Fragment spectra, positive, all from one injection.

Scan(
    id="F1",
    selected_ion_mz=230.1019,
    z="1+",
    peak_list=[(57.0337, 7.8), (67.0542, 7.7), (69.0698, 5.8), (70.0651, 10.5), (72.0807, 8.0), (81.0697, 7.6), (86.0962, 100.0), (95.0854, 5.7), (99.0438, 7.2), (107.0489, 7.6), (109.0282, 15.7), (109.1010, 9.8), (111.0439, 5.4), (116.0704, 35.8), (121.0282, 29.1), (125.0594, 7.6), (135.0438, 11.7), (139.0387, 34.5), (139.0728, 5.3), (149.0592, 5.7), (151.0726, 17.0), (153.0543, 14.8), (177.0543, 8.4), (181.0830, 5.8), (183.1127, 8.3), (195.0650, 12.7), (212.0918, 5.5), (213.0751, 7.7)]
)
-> Composition C10H16NO5+; not identified further. Estimated probability 1.00. It comes off at 0.6 min.
Annotated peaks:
  213.0751 C10H13O5+
  212.0918 C10H14NO4+
  195.0650 C10H11O4+
  177.0543 C10H9O3+
  153.0543 C8H9O3+
  149.0592 C9H9O2+
  139.0387 C7H7O3+
  135.0438 C8H7O2+
  125.0594 C7H9O2+
  121.0282 C7H5O2+
  111.0439 C6H7O2+
  109.1010 C8H13+
  109.0282 C6H5O2+
  107.0489 C7H7O+
  99.0438 C5H7O2+
  95.0854 C7H11+
  81.0697 C6H9+
  69.0698 C5H9+
  67.0542 C5H7+
  57.0337 C3H5O+

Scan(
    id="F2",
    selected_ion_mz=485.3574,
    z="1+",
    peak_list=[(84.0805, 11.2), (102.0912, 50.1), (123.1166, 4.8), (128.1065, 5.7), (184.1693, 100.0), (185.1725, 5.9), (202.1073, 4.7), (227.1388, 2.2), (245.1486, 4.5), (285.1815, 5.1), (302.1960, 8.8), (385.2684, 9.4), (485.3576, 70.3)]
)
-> Likely formula C26H48N2O6 ([M+H]+, ion C26H49N2O6+). Likely class: Piperidines. Estimated probability 0.97. It comes off at 0.7 min.
Annotated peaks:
  485.3576 C26H49N2O6+ precursor
  385.2684 C20H37N2O5+
  302.1960 C15H28NO5+
  245.1486 C11H21N2O4+
  202.1073 C9H16NO4+
  184.1693 C11H22NO+
  128.1065 C7H14NO+
  123.1166 C9H15+
  102.0912 C5H12NO+
  84.0805 C5H10N+
Chance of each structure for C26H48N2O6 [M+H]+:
  49% CC1(C)CC(OC(=O)CCC(=O)OC2CC(C)(C)N(CCO)C(C)(C)C2)CC(C)(C)N1CCO
  5% CCON1C(C)(C)CC(OC(=O)CCC(=O)OC2CC(C)(C)N(OCC)C(C)(C)C2)CC1(C)C
  46% something else

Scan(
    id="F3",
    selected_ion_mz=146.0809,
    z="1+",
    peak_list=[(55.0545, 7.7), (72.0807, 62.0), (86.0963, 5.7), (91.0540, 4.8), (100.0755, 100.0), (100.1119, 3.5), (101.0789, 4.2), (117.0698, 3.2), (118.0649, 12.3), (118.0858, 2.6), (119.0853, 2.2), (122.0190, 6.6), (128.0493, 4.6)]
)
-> Likely formula C6H11NO3 ([M+H]+, ion C6H12NO3+). Estimated probability 0.97. It comes off at 0.7 min.
Annotated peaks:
  100.0755 C5H10NO+
  72.0807 C4H10N+
  55.0545 C4H7+
Chance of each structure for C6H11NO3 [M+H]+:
  48% 2-formamido-3-methylbutanoic acid, CC(C)C(NC=O)C(=O)O
  52% something else

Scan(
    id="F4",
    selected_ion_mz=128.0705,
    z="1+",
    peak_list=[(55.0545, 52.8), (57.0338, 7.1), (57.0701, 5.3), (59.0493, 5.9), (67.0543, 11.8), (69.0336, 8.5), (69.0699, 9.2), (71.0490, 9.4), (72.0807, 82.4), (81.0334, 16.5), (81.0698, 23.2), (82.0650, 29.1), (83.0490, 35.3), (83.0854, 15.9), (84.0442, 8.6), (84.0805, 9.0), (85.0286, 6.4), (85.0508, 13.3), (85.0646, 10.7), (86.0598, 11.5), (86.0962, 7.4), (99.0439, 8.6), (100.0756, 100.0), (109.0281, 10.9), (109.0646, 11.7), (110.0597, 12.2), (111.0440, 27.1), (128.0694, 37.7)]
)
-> Composition C6H10NO2+; not identified further. Estimated probability 0.94. It comes off at 0.7 min.
Annotated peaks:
  128.0694 C6H10NO2+ precursor
  111.0440 C6H7O2+
  110.0597 C6H8NO+
  100.0756 C5H10NO+
  99.0439 C5H7O2+
  86.0598 C4H8NO+
  85.0646 C5H9O+
  85.0286 C4H5O2+
  84.0805 C5H10N+
  84.0442 C4H6NO+
  83.0490 C5H7O+
  82.0650 C5H8N+
  81.0334 C5H5O+
  72.0807 C4H10N+
  71.0490 C4H7O+
  69.0699 C5H9+
  69.0336 C4H5O+
  67.0543 C5H7+
  59.0493 C3H7O+
  57.0701 C4H9+
  57.0338 C3H5O+
  55.0545 C4H7+

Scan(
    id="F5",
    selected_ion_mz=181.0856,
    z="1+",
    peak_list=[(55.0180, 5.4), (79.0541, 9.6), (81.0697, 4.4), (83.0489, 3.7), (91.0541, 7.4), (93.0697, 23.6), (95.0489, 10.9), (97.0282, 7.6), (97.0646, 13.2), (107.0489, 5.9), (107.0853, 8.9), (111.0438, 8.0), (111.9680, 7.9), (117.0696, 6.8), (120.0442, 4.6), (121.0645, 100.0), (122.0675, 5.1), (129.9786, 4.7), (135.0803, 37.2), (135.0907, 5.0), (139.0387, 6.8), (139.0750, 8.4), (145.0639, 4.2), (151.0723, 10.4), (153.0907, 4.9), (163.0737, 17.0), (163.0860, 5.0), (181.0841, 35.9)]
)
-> Composition C10H13O3+; not identified further. Estimated probability 1.00. It comes off at 0.7 min.
Annotated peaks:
  181.0841 C10H13O3+ precursor
  153.0907 C9H13O2+
  145.0639 C10H9O+
  139.0750 C8H11O2+
  139.0387 C7H7O3+
  135.0803 C9H11O+
  121.0645 C8H9O+
  117.0696 C9H9+
  111.0438 C6H7O2+
  107.0853 C8H11+
  107.0489 C7H7O+
  97.0646 C6H9O+
  97.0282 C5H5O2+
  95.0489 C6H7O+
  93.0697 C7H9+
  91.0541 C7H7+
  81.0697 C6H9+
  79.0541 C6H7+
  55.0180 C3H3O+

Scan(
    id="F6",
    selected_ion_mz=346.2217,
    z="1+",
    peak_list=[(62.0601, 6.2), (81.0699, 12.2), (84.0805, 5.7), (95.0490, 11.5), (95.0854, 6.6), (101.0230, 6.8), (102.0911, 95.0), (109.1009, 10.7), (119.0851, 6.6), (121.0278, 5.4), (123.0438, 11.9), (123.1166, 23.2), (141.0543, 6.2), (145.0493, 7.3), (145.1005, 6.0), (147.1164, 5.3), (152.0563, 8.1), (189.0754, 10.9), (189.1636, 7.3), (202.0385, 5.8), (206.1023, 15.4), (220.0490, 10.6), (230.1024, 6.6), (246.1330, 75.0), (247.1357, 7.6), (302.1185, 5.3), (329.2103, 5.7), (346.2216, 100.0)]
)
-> Likely formula C17H31NO6 ([M+H]+, ion C17H32NO6+). Estimated probability 0.97. It comes off at 0.7 min.
Annotated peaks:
  346.2216 C17H32NO6+ precursor
  246.1330 C11H20NO5+
  230.1024 C10H16NO5+
  206.1023 C8H16NO5+
  189.1636 C14H21+
  189.0754 C8H13O5+
  147.1164 C11H15+
  145.1005 C11H13+
  145.0493 C6H9O4+
  141.0543 C7H9O3+
  123.1166 C9H15+
  123.0438 C7H7O2+
  121.0278 C7H5O2+
  119.0851 C9H11+
  109.1009 C8H13+
  102.0911 C5H12NO+
  101.0230 C4H5O3+
  95.0854 C7H11+
  95.0490 C6H7O+
  84.0805 C5H10N+
  81.0699 C6H9+
  62.0601 C2H8NO+
Chance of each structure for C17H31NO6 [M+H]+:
  16% CC1(C)CC(O)CC(C)(C)N1CCOC(=O)CCC(=O)OCCO (in silico)
  3% COC(=O)CC(OCCN1C(C)(C)CC(O)CC1(C)C)C(=O)OC
  81% something else

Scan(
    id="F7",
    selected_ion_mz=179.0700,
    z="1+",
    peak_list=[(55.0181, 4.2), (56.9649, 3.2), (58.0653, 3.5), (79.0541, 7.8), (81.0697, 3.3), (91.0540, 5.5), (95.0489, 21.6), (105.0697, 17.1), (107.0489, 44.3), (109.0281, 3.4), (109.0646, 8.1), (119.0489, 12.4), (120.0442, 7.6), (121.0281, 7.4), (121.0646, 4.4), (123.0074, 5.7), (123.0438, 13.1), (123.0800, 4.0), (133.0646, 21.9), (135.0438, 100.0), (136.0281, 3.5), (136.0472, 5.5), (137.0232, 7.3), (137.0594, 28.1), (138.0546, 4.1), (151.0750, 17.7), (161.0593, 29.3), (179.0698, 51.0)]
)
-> Composition C10H11O3+; not identified further. Estimated probability 1.00. It comes off at 0.7 min.
Annotated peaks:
  179.0698 C10H11O3+ precursor
  161.0593 C10H9O2+
  151.0750 C9H11O2+
  137.0594 C8H9O2+
  137.0232 C7H5O3+
  135.0438 C8H7O2+
  133.0646 C9H9O+
  123.0438 C7H7O2+
  121.0646 C8H9O+
  121.0281 C7H5O2+
  119.0489 C8H7O+
  109.0646 C7H9O+
  107.0489 C7H7O+
  105.0697 C8H9+
  95.0489 C6H7O+
  91.0540 C7H7+
  79.0541 C6H7+
  55.0181 C3H3O+

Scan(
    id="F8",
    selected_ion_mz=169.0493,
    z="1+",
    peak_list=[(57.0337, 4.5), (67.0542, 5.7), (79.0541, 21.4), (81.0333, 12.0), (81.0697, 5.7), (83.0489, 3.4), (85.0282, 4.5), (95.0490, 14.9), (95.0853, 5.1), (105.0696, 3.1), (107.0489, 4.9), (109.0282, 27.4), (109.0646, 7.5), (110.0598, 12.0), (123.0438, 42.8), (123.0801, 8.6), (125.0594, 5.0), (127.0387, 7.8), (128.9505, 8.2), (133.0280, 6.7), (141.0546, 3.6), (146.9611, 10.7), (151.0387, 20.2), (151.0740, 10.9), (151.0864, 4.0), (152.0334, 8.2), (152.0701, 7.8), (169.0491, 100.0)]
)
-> Level 3: related to the [M+H]+ ion of 2-(hydroxymethyl)benzoic acid, O=C(O)c1ccccc1CO, with +O (+15.9949 Da). That gives C8H8O4 ([M+H]+). The link is tentative. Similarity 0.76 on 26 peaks. It comes off at 0.8 min.
Annotated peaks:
  169.0491 C8H9O4+ precursor
  151.0387 C8H7O3+
  141.0546 C7H9O3+
  127.0387 C6H7O3+
  125.0594 C7H9O2+
  123.0438 C7H7O2+
  109.0282 C6H5O2+
  107.0489 C7H7O+
  95.0490 C6H7O+
  85.0282 C4H5O2+
  83.0489 C5H7O+
  81.0697 C6H9+
  81.0333 C5H5O+
  79.0541 C6H7+
  67.0542 C5H7+
  57.0337 C3H5O+

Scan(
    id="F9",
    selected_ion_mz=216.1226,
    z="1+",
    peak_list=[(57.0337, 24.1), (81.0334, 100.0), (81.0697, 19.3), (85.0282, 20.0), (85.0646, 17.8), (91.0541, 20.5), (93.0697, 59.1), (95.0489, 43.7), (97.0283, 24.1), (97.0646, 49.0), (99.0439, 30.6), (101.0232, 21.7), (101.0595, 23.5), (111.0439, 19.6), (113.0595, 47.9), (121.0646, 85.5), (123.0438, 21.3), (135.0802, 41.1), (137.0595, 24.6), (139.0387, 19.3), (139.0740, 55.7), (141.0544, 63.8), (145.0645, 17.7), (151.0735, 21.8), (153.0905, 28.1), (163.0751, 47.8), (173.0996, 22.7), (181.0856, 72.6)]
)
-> Likely formula C10H14O4 ([M+NH4]+, ion C10H18NO4+). Estimated probability 0.99. It comes off at 0.8 min.
Annotated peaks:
  181.0856 C10H13O3+
  163.0751 C10H11O2+
  153.0905 C9H13O2+
  145.0645 C10H9O+
  141.0544 C7H9O3+
  139.0387 C7H7O3+
  137.0595 C8H9O2+
  135.0802 C9H11O+
  123.0438 C7H7O2+
  121.0646 C8H9O+
  113.0595 C6H9O2+
  111.0439 C6H7O2+
  101.0595 C5H9O2+
  101.0232 C4H5O3+
  99.0439 C5H7O2+
  97.0646 C6H9O+
  97.0283 C5H5O2+
  95.0489 C6H7O+
  93.0697 C7H9+
  91.0541 C7H7+
  85.0646 C5H9O+
  85.0282 C4H5O2+
  81.0697 C6H9+
  81.0334 C5H5O+
  57.0337 C3H5O+
Chance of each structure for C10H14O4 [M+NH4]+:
  21% 5-[(2S,5R)-5-[(2R)-oxiran-2-yl]oxolan-2-yl]oxolan-2-one, O=C1CCC(C2CCC(C3CO3)O2)O1
  4% Decarestrictine A, CC1CC2OC2C=CC(O)CC(=O)O1
  75% something else

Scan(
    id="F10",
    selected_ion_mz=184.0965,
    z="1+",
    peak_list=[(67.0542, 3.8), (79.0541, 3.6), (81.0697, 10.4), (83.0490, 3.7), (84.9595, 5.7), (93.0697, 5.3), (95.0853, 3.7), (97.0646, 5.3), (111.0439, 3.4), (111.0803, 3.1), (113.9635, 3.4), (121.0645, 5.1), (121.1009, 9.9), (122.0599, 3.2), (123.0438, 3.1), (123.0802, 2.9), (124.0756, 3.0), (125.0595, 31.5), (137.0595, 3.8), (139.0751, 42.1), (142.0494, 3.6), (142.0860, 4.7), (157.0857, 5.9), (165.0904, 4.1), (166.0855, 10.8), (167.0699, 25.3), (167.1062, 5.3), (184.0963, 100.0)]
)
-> Composition C9H14NO3+; not identified further. Estimated probability 1.00. It comes off at 0.8 min.
Annotated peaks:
  184.0963 C9H14NO3+ precursor
  167.0699 C9H11O3+
  166.0855 C9H12NO2+
  157.0857 C8H13O3+
  142.0860 C7H12NO2+
  142.0494 C6H8NO3+
  139.0751 C8H11O2+
  137.0595 C8H9O2+
  125.0595 C7H9O2+
  124.0756 C7H10NO+
  123.0802 C8H11O+
  123.0438 C7H7O2+
  122.0599 C7H8NO+
  121.0645 C8H9O+
  111.0803 C7H11O+
  111.0439 C6H7O2+
  97.0646 C6H9O+
  95.0853 C7H11+
  93.0697 C7H9+
  83.0490 C5H7O+
  81.0697 C6H9+
  79.0541 C6H7+
  67.0542 C5H7+

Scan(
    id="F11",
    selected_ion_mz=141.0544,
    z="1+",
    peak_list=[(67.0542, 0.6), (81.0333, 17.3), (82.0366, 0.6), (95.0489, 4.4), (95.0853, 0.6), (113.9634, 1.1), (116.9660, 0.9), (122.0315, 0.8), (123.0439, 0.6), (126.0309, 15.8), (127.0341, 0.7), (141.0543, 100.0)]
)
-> Composition C7H9O3+; not identified further. Estimated probability 1.00. It comes off at 0.8 min.
Annotated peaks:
  141.0543 C7H9O3+ precursor
  126.0309 C6H6O3+•
  95.0489 C6H7O+
  81.0333 C5H5O+

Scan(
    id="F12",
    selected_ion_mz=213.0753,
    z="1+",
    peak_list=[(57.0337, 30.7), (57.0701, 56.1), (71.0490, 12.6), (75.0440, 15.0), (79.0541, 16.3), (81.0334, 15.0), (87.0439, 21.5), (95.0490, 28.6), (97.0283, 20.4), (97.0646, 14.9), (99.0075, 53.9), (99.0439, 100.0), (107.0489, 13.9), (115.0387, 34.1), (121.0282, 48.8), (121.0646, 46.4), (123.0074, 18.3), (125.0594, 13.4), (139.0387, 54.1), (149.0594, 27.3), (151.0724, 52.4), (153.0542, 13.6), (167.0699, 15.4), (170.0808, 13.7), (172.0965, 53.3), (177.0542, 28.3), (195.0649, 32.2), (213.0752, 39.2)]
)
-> Composition C10H13O5+; not identified further. Estimated probability 0.99. It comes off at 1.0 min.
Annotated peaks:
  213.0752 C10H13O5+ precursor
  195.0649 C10H11O4+
  177.0542 C10H9O3+
  167.0699 C9H11O3+
  153.0542 C8H9O3+
  149.0594 C9H9O2+
  139.0387 C7H7O3+
  125.0594 C7H9O2+
  121.0646 C8H9O+
  121.0282 C7H5O2+
  115.0387 C5H7O3+
  107.0489 C7H7O+
  99.0439 C5H7O2+
  99.0075 C4H3O3+
  97.0646 C6H9O+
  97.0283 C5H5O2+
  95.0490 C6H7O+
  87.0439 C4H7O2+
  81.0334 C5H5O+
  79.0541 C6H7+
  75.0440 C3H7O2+
  71.0490 C4H7O+
  57.0701 C4H9+
  57.0337 C3H5O+
Chance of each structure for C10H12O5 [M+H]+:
  11% Prohexadione, CCC(=O)C1C(=O)CC(C(=O)O)CC1=O
  89% something else

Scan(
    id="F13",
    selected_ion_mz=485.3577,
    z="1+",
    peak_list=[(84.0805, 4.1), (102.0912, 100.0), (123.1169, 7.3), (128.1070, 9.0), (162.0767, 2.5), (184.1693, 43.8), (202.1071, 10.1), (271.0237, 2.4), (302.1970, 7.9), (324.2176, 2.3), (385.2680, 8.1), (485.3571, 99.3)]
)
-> Likely formula C26H48N2O6 ([M+H]+, ion C26H49N2O6+). Estimated probability 0.98. It comes off at 1.0 min.
Annotated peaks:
  485.3571 C26H49N2O6+ precursor
  385.2680 C20H37N2O5+
  202.1071 C9H16NO4+
  184.1693 C11H22NO+
  128.1070 C7H14NO+
  123.1169 C9H15+
  102.0912 C5H12NO+
  84.0805 C5H10N+
Chance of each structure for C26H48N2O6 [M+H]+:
  49% CC1(C)CC(OC(=O)CCC(=O)OC2CC(C)(C)N(CCO)C(C)(C)C2)CC(C)(C)N1CCO
  5% CCON1C(C)(C)CC(OC(=O)CCC(=O)OC2CC(C)(C)N(OCC)C(C)(C)C2)CC1(C)C
  46% something else

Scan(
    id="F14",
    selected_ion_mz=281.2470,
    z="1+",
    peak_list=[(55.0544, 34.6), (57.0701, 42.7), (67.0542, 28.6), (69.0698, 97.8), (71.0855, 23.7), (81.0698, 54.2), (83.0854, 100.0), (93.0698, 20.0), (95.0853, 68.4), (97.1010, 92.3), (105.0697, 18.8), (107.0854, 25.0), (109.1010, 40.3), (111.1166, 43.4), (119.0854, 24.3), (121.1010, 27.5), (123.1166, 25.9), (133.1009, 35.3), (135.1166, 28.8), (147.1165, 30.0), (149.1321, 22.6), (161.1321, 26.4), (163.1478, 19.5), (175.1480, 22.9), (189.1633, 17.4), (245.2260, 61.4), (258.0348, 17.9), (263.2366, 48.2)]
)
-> Composition C18H33O2+; not identified further. Estimated probability 1.00. It comes off at 1.0 min.
Annotated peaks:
  263.2366 C18H31O+
  245.2260 C18H29+
  163.1478 C12H19+
  149.1321 C11H17+
  147.1165 C11H15+
  135.1166 C10H15+
  133.1009 C10H13+
  123.1166 C9H15+
  119.0854 C9H11+
  111.1166 C8H15+
  109.1010 C8H13+
  107.0854 C8H11+
  105.0697 C8H9+
  97.1010 C7H13+
  95.0853 C7H11+
  93.0698 C7H9+
  83.0854 C6H11+
  81.0698 C6H9+
  71.0855 C5H11+
  69.0698 C5H9+
  67.0542 C5H7+
  57.0701 C4H9+
  55.0544 C4H7+

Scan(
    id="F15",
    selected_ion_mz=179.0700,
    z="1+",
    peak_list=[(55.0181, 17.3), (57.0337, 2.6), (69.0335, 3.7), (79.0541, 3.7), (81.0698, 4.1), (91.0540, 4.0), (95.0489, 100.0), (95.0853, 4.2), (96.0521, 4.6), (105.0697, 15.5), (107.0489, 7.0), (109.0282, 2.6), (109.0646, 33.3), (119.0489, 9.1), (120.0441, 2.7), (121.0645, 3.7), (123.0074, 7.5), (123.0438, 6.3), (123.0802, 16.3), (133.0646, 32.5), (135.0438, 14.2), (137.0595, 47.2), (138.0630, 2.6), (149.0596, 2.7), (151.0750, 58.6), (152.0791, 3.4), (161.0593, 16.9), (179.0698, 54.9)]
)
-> Composition C10H11O3+; not identified further. Estimated probability 1.00. It comes off at 1.1 min.
Annotated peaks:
  179.0698 C10H11O3+ precursor
  161.0593 C10H9O2+
  151.0750 C9H11O2+
  137.0595 C8H9O2+
  135.0438 C8H7O2+
  133.0646 C9H9O+
  123.0802 C8H11O+
  123.0438 C7H7O2+
  119.0489 C8H7O+
  109.0646 C7H9O+
  107.0489 C7H7O+
  105.0697 C8H9+
  95.0853 C7H11+
  95.0489 C6H7O+
  91.0540 C7H7+
  81.0698 C6H9+
  55.0181 C3H3O+

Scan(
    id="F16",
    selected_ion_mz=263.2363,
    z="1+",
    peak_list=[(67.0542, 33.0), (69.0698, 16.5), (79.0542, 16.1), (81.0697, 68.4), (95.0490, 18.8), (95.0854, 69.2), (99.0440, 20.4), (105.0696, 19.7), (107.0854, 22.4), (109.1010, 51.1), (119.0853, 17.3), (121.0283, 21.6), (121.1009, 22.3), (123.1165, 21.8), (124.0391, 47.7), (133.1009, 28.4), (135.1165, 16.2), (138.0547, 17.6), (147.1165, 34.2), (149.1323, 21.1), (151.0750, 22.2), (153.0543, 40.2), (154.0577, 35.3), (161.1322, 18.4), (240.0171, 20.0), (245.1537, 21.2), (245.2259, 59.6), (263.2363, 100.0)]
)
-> Composition C18H31O+; not identified further. Estimated probability 1.00. It comes off at 1.1 min.
Annotated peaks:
  263.2363 C18H31O+ precursor
  245.2259 C18H29+
  161.1322 C12H17+
  149.1323 C11H17+
  147.1165 C11H15+
  135.1165 C10H15+
  133.1009 C10H13+
  123.1165 C9H15+
  119.0853 C9H11+
  109.1010 C8H13+
  107.0854 C8H11+
  105.0696 C8H9+
  95.0854 C7H11+
  95.0490 C6H7O+
  81.0697 C6H9+
  79.0542 C6H7+
  69.0698 C5H9+
  67.0542 C5H7+

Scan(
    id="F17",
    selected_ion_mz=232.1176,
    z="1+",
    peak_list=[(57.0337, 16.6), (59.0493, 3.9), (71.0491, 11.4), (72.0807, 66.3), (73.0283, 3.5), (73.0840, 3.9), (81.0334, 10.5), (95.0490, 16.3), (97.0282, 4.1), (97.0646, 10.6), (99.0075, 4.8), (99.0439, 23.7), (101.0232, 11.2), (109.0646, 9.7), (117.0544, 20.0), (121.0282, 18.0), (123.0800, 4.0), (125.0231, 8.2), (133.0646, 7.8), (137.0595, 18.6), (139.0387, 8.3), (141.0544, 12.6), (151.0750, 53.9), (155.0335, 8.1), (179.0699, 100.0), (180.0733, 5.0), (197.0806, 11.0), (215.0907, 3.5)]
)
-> Composition C10H18NO5+; not identified further. Estimated probability 1.00. It comes off at 1.1 min.
Annotated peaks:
  197.0806 C10H13O4+
  179.0699 C10H11O3+
  155.0335 C7H7O4+
  151.0750 C9H11O2+
  141.0544 C7H9O3+
  139.0387 C7H7O3+
  137.0595 C8H9O2+
  133.0646 C9H9O+
  125.0231 C6H5O3+
  123.0800 C8H11O+
  121.0282 C7H5O2+
  117.0544 C5H9O3+
  109.0646 C7H9O+
  101.0232 C4H5O3+
  99.0439 C5H7O2+
  99.0075 C4H3O3+
  97.0646 C6H9O+
  97.0282 C5H5O2+
  95.0490 C6H7O+
  81.0334 C5H5O+
  71.0491 C4H7O+
  57.0337 C3H5O+

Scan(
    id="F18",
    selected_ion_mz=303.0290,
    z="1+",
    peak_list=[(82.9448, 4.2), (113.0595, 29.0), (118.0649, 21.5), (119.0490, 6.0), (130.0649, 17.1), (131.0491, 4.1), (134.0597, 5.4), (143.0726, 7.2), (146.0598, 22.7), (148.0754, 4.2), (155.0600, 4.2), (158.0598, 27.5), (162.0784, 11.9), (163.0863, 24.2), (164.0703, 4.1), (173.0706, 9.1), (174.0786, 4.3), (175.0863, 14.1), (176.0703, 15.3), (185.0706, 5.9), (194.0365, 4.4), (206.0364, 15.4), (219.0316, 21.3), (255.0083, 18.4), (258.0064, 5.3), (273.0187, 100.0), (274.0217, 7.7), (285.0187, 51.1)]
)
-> Likely formula C12H12Cl2N2O3 ([M+H]+, ion C12H13Cl2N2O3+). Estimated probability 0.92. It comes off at 1.1 min.
Annotated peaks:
  285.0187 C12H11Cl2N2O2+
  273.0187 C11H11Cl2N2O2+
  255.0083 C11H9Cl2N2O+
  219.0316 C11H8ClN2O+
  206.0364 C11H9ClNO+
  194.0365 C10H9ClNO+
  185.0706 C11H9N2O+
  176.0703 C10H10NO2+
  175.0863 C10H11N2O+
  173.0706 C10H9N2O+
  164.0703 C9H10NO2+
  163.0863 C9H11N2O+
  162.0784 C9H10N2O+•
  158.0598 C10H8NO+
  155.0600 C10H7N2+
  148.0754 C9H10NO+
  146.0598 C9H8NO+
  134.0597 C8H8NO+
  131.0491 C9H7O+
  130.0649 C9H8N+
  119.0490 C8H7O+
  118.0649 C8H8N+
  113.0595 C6H9O2+
  82.9448 CHCl2+

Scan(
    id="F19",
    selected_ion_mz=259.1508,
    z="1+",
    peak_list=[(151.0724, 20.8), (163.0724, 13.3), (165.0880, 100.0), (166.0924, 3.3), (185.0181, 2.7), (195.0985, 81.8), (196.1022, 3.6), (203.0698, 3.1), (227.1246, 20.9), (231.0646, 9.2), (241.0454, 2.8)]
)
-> Likely formula C9H18N6O3 ([M+H]+, ion C9H19N6O3+). Likely class: Triazines. Estimated probability 0.97. It comes off at 1.2 min.
Annotated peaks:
  227.1246 C8H15N6O2+
  195.0985 C7H11N6O+
  165.0880 C6H9N6+
  163.0724 C6H7N6+
Chance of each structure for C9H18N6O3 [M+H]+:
  45% COCNc1nc(NCOC)nc(NCOC)n1
  24% COCNc1nc(N)nc(N(COC)COC)n1
  31% something else

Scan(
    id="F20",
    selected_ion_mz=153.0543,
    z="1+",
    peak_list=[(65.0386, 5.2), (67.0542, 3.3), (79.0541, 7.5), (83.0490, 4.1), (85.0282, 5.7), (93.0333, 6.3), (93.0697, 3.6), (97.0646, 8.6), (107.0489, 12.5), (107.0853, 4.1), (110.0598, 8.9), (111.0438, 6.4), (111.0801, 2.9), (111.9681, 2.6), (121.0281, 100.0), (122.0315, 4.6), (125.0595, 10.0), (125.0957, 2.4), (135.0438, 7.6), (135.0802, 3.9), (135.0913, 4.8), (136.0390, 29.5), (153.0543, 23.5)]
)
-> Composition C8H9O3+; not identified further. Estimated probability 1.00. It comes off at 1.2 min.
Annotated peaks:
  153.0543 C8H9O3+ precursor
  135.0438 C8H7O2+
  125.0595 C7H9O2+
  121.0281 C7H5O2+
  111.0438 C6H7O2+
  107.0489 C7H7O+
  97.0646 C6H9O+
  93.0333 C6H5O+
  85.0282 C4H5O2+
  83.0490 C5H7O+
  79.0541 C6H7+
  65.0386 C5H5+

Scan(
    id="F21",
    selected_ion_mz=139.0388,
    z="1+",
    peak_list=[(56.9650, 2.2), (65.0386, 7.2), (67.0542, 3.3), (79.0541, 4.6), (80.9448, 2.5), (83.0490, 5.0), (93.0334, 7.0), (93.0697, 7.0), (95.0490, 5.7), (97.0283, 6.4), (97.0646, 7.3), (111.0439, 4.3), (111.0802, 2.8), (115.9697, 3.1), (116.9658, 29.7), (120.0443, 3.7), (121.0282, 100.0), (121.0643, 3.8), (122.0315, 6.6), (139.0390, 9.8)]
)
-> Composition C7H7O3+; not identified further. Estimated probability 1.00. It comes off at 1.2 min.
Annotated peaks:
  139.0390 C7H7O3+ precursor
  121.0282 C7H5O2+
  111.0439 C6H7O2+
  97.0283 C5H5O2+
  95.0490 C6H7O+
  93.0334 C6H5O+
  83.0490 C5H7O+
  65.0386 C5H5+

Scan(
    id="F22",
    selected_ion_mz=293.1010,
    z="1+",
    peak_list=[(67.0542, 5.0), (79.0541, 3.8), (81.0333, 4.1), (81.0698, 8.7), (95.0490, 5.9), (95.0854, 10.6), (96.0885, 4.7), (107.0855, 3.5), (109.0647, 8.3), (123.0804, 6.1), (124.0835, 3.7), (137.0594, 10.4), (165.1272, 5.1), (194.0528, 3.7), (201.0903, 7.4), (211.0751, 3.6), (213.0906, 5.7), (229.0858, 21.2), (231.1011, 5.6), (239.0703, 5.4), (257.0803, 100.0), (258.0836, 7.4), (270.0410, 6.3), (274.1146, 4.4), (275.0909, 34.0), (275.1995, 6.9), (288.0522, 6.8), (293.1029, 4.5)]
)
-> C15H16O6, [M+H]+: Altenuene or an isomer (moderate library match). COc1cc(O)c2c(c1)C1=CC(O)C(O)CC1(C)OC2=O. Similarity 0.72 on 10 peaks. It comes off at 1.2 min.
Annotated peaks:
  293.1029 C15H17O6+ precursor
  275.0909 C15H15O5+
  257.0803 C15H13O4+
  239.0703 C15H11O3+
  231.1011 C14H15O3+
  229.0858 C14H13O3+
  213.0906 C14H13O2+
  211.0751 C14H11O2+
  201.0903 C13H13O2+

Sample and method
Organism: Alternaria
Acquired on: Q Exactive
Sample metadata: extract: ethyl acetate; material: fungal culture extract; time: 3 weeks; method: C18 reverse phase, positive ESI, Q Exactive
Project: Chemical and Genetic Fungal Diversity
